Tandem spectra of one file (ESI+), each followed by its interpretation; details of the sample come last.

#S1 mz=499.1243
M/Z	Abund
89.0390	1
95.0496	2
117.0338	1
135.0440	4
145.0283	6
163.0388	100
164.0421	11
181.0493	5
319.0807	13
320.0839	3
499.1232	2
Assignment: Fragment formulas: 319.0807 C16H15O7+, 181.0493 C9H9O4+, 163.0388 C9H7O3+, 145.0283 C9H5O2+, 135.0440 C8H7O2+, 95.0496 C6H7O+. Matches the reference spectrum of Isochlorogenic acid A. Formula C25H24O12, ion [M+H-H2O]+, structure O=C(C=Cc1ccc(O)c(O)c1)OC1CC(O)(C(=O)O)CC(OC(=O)C=Cc2ccc(O)c(O)c2)C1O. Alternative with the same formula: Cynarin (O=C(C=Cc1ccc(O)c(O)c1)OC1CC(OC(=O)C=Cc2ccc(O)c(O)c2)(C(=O)O)CC(O)C1O). (Organic oxygen compounds / Organooxygen compounds). tR 2.9 min.

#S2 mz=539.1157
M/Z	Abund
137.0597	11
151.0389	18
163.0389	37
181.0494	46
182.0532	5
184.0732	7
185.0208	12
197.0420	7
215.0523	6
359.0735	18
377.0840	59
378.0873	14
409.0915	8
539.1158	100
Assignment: 3,4-di-O-caffeoylquinic acid, O=C(C=Cc1ccc(O)c(O)c1)OC1CC(O)(C(=O)O)CC(O)C1OC(=O)C=Cc1ccc(O)c(O)c1 or a close isomer (C25H24O12, [M+Na]+). tR 2.9 min.
Candidates for C25H24O12 [M+Na]+, with the chance of each: 3,4-di-O-caffeoylquinic acid, O=C(C=Cc1ccc(O)c(O)c1)OC1CC(O)(C(=O)O)CC(O)C1OC(=O)C=Cc1ccc(O)c(O)c1 0.46; Isochlorogenic acid A, O=C(C=Cc1ccc(O)c(O)c1)OC1CC(O)(C(=O)O)CC(OC(=O)C=Cc2ccc(O)c(O)c2)C1O 0.11; 1,4-Dicaffeoylquinic acid, O=C(C=Cc1ccc(O)c(O)c1)OC1C(O)CC(OC(=O)C=Cc2ccc(O)c(O)c2)(C(=O)O)CC1O 0.08; O=C(C=Cc1ccc(O)c(O)c1)OC1CC(O)(C(=O)O)CC(O)C1OC(=O)C=Cc1cc(O)cc(O)c1 0.06; O=C(C=Cc1ccc(O)c(O)c1)OC(=O)C1(O)CC(O)C(O)C(OC(=O)C=Cc2cccc(O)c2O)C1 0.05; something else 0.24

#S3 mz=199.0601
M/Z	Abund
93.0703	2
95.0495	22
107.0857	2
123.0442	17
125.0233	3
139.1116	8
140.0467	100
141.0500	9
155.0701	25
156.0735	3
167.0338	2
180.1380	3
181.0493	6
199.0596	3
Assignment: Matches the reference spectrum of Syringic acid. Formula C9H10O5, ion [M+H]+, structure COc1cc(C(=O)O)cc(OC)c1O. tR 2.9 min.

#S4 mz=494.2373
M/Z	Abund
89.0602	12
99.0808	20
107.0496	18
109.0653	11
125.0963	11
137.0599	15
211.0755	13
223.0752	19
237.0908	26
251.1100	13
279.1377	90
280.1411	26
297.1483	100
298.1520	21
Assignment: Assigned ions: 297.1483 C19H21O3+, 237.0908 C16H13O2+. C25H36NO9+; most likely C25H32O9 as [M+NH4]+. No structure assigned. tR 3.0 min.

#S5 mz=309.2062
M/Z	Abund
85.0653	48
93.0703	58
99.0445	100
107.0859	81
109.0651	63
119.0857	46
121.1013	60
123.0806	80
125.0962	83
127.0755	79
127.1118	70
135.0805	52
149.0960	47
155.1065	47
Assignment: Peaks explained: 127.1118 C8H15O+, 127.0755 C7H11O2+, 121.1013 C9H13+, 109.0651 C7H9O+, 107.0859 C8H11+, 99.0445 C5H7O2+. The ion is C18H29O4+. tR 3.1 min.

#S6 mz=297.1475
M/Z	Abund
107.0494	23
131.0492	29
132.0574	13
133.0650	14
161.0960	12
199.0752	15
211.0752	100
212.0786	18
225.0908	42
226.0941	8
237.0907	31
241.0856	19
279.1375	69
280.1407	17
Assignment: C19H21O3+; most likely C19H20O3 as [M+H]+. No structure assigned. tR 3.1 min.
Candidates for C19H20O3 [M+H]+, with the chance of each: Acerogenin L, O=C1CCCCc2ccc(cc2)Oc2cc(ccc2O)CC1 0.06; Oc1ccc2cc1Oc1ccc(cc1)CCC(O)CCC=C2 (in silico) 0.04; something else 0.90

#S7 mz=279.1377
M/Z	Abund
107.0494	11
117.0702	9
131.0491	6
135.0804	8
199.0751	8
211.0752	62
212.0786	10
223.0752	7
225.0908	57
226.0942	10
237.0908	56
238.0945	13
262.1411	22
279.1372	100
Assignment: The ion is C19H19O2+. tR 3.1 min.

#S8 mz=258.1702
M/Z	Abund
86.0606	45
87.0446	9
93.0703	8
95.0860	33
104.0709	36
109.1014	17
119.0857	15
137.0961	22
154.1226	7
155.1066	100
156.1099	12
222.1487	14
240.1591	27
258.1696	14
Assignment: C13H24NO4+; most likely C13H23NO4 as [M+H]+. No structure assigned. tR 3.1 min.

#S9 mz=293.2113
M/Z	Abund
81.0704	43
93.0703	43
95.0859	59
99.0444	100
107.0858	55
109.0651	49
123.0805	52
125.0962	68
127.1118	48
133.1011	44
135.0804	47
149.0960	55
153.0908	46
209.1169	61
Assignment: The ion is C18H29O3+. tR 3.2 min.

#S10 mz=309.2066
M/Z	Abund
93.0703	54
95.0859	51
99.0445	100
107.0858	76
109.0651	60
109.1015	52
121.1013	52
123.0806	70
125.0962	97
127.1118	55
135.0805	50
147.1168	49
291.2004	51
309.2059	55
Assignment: The ion is C18H29O4+. tR 3.2 min.

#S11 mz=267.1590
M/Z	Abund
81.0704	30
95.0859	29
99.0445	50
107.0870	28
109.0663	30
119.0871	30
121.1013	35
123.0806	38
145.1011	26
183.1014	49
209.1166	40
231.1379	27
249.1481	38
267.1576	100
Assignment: Main product ions: 249.1481 C15H21O3+, 209.1166 C12H17O3+, 183.1014 C10H15O3+, 121.1013 C9H13+, 99.0445 C5H7O2+, 81.0704 C6H9+. The ion is C15H23O4+. tR 3.2 min.

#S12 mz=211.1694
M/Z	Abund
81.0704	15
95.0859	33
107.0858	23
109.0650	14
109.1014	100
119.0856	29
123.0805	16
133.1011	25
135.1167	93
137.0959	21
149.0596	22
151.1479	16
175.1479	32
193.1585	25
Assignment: The ion is C13H23O2+. tR 3.2 min.

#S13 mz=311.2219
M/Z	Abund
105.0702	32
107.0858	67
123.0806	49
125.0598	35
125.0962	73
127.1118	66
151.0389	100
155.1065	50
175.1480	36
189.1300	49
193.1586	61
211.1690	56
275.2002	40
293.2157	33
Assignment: Assigned ions: 151.0389 C8H7O3+, 107.0858 C8H11+. The ion is C18H31O4+. tR 3.3 min.

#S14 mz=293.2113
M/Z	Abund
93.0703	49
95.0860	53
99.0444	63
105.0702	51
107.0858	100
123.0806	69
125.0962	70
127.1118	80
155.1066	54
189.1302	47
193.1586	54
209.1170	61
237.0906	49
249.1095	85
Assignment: The ion is C18H29O3+. tR 3.3 min.

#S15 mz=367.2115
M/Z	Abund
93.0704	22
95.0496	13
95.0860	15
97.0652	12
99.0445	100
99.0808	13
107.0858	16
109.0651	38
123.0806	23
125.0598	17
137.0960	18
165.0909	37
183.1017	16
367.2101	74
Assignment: Ion formula probably C20H31O6+. tR 3.3 min.

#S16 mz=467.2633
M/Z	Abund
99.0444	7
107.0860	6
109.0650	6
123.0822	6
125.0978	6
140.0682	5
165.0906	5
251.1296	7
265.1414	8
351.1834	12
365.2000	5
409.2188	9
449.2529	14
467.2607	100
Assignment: C23H40NaO8+; most likely C23H40O8 as [M+Na]+. No structure assigned. tR 3.4 min.

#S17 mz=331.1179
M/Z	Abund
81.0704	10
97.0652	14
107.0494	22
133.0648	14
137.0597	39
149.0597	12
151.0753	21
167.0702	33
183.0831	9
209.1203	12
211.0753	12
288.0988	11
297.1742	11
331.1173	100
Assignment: Main product ions: 167.0702 C9H11O3+, 137.0597 C8H9O2+. The ion is C18H19O6+. tR 3.4 min.

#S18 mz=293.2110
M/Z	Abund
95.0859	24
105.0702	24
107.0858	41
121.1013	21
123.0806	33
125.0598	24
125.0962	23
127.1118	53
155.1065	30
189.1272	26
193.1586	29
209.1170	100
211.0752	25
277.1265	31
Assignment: The ion is C18H29O3+. tR 3.4 min.

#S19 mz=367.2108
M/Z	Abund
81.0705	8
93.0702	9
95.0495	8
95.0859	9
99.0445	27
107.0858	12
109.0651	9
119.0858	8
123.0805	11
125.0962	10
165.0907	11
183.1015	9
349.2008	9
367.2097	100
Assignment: Ion formula probably C20H31O6+. tR 3.4 min.

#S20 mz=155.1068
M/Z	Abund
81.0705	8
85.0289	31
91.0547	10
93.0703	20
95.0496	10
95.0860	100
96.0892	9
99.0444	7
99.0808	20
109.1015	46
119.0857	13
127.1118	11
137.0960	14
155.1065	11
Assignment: The ion is C9H15O2+. tR 3.5 min.

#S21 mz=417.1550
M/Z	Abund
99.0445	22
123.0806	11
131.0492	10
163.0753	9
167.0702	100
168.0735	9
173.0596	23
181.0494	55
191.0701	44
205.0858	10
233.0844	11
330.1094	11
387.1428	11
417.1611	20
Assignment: The ion is C22H25O8+. tR 3.5 min.

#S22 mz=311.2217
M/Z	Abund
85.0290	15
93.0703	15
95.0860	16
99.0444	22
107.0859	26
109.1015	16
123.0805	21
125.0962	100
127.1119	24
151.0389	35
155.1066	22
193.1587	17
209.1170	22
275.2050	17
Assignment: The ion is C18H31O4+. tR 3.5 min.

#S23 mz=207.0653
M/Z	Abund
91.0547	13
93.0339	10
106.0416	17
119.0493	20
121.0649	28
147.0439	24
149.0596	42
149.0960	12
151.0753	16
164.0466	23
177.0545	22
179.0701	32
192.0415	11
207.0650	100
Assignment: The ion is C11H11O4+. tR 3.5 min.

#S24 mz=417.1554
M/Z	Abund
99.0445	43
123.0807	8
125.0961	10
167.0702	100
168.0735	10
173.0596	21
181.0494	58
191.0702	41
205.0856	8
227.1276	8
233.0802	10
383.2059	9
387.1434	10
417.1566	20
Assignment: The ion is C22H25O8+. tR 3.6 min.

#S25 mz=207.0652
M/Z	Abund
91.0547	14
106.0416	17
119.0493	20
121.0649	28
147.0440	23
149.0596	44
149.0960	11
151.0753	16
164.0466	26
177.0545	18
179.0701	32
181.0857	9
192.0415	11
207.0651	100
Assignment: The ion is C11H11O4+. tR 3.6 min.

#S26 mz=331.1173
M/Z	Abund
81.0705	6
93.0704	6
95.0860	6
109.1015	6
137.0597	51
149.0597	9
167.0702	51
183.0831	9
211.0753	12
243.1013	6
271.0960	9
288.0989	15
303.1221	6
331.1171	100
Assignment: C18H19O6+; most likely C18H18O6 as [M+H]+. No structure assigned. tR 3.7 min.

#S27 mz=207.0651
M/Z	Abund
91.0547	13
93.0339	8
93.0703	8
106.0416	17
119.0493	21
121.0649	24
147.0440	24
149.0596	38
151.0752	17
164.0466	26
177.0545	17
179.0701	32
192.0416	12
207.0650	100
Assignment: The ion is C11H11O4+. tR 3.7 min.

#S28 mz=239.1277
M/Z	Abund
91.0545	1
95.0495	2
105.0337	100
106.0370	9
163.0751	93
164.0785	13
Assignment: C13H19O4+; most likely C13H18O4 as [M+H]+. No structure assigned. Likely class: Benzene and substituted derivatives. tR 3.7 min.

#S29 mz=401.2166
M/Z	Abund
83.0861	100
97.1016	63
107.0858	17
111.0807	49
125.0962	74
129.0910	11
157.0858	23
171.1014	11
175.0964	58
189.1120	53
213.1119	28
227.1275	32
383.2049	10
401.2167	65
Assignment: Ion formula probably C20H33O8+. tR 3.8 min.

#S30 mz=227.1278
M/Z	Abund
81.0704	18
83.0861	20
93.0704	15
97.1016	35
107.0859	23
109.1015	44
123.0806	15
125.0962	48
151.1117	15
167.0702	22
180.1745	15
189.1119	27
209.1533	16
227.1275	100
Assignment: Peaks explained: 109.1015 C8H13+, 97.1016 C7H13+. The ion is C12H19O4+. Possibly formed in the source. tR 3.8 min.

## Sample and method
Listed for the study as a whole: Homo sapiens, environmental samples
Acquired on: Orbitrap (Q-Exactive)
Study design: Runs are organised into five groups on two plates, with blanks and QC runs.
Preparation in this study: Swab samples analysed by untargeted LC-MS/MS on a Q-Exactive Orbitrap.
Run details: material: swab
